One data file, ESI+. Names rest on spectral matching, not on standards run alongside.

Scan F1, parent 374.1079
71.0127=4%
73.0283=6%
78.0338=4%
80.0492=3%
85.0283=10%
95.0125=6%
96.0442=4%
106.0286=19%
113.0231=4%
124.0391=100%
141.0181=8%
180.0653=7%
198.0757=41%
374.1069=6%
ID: Composition C15H20NO10+; not identified further. Class: Organooxygen compounds. CE 27.5.
Peak assignments: 73.0283 C3H5O2+ | 78.0338 C5H4N+ | 85.0283 C4H5O2+ | 95.0125 C5H3O2+ | 96.0442 C5H6NO+ | 106.0286 C6H4NO+ | 113.0231 C5H5O3+ | 124.0391 C6H6NO2+ | 141.0181 C6H5O4+ | 180.0653 C9H10NO3+ (C6H10O7 lost) | 198.0757 C9H12NO4+ (C6H8O6 lost) | 374.1069 C15H20NO10+ (precursor)

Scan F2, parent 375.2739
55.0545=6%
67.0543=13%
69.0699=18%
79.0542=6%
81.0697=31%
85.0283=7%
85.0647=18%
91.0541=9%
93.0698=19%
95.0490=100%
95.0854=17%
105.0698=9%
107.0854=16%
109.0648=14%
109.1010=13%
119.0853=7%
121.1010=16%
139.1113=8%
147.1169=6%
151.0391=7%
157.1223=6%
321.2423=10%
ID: Ion C20H39O6+, likely [M+H]+ of C20H38O6; structure open. CE 27.5.
Peak assignments: 55.0545 C4H7+ | 67.0543 C5H7+ | 69.0699 C5H9+ | 79.0542 C6H7+ | 81.0697 C6H9+ | 85.0283 C4H5O2+ | 85.0647 C5H9O+ | 91.0541 C7H7+ | 93.0698 C7H9+ | 95.0490 C6H7O+ | 95.0854 C7H11+ | 105.0698 C8H9+ | 107.0854 C8H11+ | 109.0648 C7H9O+ | 109.1010 C8H13+ | 119.0853 C9H11+ | 121.1010 C9H13+ | 139.1113 C9H15O+ | 147.1169 C11H15+ | 151.0391 C8H7O3+ | 157.1223 C9H17O2+ | 321.2423 C20H33O3+ (3 H2O lost)

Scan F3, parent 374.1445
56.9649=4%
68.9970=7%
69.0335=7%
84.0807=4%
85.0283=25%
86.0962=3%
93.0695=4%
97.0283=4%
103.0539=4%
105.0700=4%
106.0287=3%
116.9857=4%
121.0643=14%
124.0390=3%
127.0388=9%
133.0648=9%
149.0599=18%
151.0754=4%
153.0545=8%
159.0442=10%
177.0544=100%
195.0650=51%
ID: Ion C16H24NO9+, likely [M+NH4]+ of C16H20O9; structure open. CE 27.5.
Peak assignments: 68.9970 C3HO2+ | 69.0335 C4H5O+ | 85.0283 C4H5O2+ | 121.0643 C8H9O+ | 127.0388 C6H7O3+ | 133.0648 C9H9O+ | 149.0599 C9H9O2+ | 151.0754 C9H11O2+ | 153.0545 C8H9O3+ | 159.0442 C10H7O2+ | 177.0544 C10H9O3+ (C6H15NO6 lost) | 195.0650 C10H11O4+ (C6H13NO5 lost)

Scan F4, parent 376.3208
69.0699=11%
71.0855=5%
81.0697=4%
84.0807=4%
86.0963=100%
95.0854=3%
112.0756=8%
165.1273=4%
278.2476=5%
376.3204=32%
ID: Ion C24H42NO2+, likely [M+H]+ of C24H41NO2; structure open. CE 27.5.
Peak assignments: 69.0699 C5H9+ | 71.0855 C5H11+ | 84.0807 C5H10N+ | 86.0963 C5H12N+ | 112.0756 C6H10NO+ | 278.2476 C18H32NO+ (C6H10O lost) | 376.3204 C24H42NO2+ (precursor)

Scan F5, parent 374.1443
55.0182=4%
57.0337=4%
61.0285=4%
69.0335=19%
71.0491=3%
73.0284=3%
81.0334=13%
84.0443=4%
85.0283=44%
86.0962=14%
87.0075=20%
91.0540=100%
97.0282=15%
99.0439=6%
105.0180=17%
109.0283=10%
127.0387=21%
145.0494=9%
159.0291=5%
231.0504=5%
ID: Composition C16H24NO9+; not identified further. Class: Organooxygen compounds. CE 27.5.
Peak assignments: 55.0182 C3H3O+ | 69.0335 C4H5O+ | 81.0334 C5H5O+ | 85.0283 C4H5O2+ | 87.0075 C3H3O3+ | 91.0540 C7H7+ | 97.0282 C5H5O2+ | 99.0439 C5H7O2+ | 105.0180 C3H5O4+ | 109.0283 C6H5O2+ | 127.0387 C6H7O3+ | 145.0494 C6H9O4+ | 159.0291 C6H7O5+ | 231.0504 C9H11O7+ (C7H13NO2 lost)

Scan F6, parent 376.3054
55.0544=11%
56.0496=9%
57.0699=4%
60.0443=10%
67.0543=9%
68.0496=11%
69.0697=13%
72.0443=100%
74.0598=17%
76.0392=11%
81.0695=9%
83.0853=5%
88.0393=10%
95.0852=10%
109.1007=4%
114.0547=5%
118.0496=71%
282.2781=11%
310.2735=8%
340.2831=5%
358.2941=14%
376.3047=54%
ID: Composition C20H42NO5+; not identified further. Class: Carboxylic acids and derivatives. CE 27.5.
Peak assignments: 55.0544 C4H7+ | 56.0496 C3H6N+ | 57.0699 C4H9+ | 60.0443 C2H6NO+ | 67.0543 C5H7+ | 68.0496 C4H6N+ | 69.0697 C5H9+ | 72.0443 C3H6NO+ | 74.0598 C3H8NO+ | 76.0392 C2H6NO2+ | 81.0695 C6H9+ | 83.0853 C6H11+ | 88.0393 C3H6NO2+ | 95.0852 C7H11+ | 114.0547 C5H8NO2+ | 118.0496 C4H8NO3+ | 282.2781 C18H36NO+ (C2H6O4 lost) | 310.2735 C19H36NO2+ (CH6O3 lost) | 340.2831 C20H38NO3+ (2 H2O lost) | 358.2941 C20H40NO4+ (H2O lost) | 376.3047 C20H42NO5+ (precursor)

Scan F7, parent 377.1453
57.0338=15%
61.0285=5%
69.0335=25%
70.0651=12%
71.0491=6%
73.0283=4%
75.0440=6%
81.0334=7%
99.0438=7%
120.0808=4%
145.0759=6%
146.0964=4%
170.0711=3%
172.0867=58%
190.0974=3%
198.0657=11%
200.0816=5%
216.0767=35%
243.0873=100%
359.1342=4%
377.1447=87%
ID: Neutral formula C17H20N4O6 ([M+H]+); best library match Riboflavin, SMILES Cc1cc2c(cc1C)nc1c(=O)[nH]c(=O)nc-1n2CC(O)C(O)C(O)CO. Compound class: Organoheterocyclic compounds > Pteridines and derivatives. CE 27.5.
Peak assignments: 57.0338 C3H5O+ | 61.0285 C2H5O2+ | 69.0335 C4H5O+ | 71.0491 C4H7O+ | 75.0440 C3H7O2+ | 81.0334 C5H5O+ | 99.0438 C5H7O2+ | 145.0759 C9H9N2+ | 172.0867 C10H10N3+ | 198.0657 C11H8N3O+ (C6H13NO5 lost) | 216.0767 C11H10N3O2+ (C6H11NO4 lost) | 243.0873 C12H11N4O2+ (C5H10O4 lost) | 359.1342 C17H19N4O5+ (H2O lost) | 377.1447 C17H21N4O6+ (precursor)

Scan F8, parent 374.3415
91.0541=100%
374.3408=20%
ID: Composition C25H44NO+; not identified further. Class: Fatty Acyls. CE 27.5.
Peak assignments: 91.0541 C7H7+ | 374.3408 C25H44NO+ (precursor)

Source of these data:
Study organism: Triticum aestivum
MS platform: Q Exactive
Project: Reference metabolome of Triticum aestivum, several tissues, redundant spectra removed
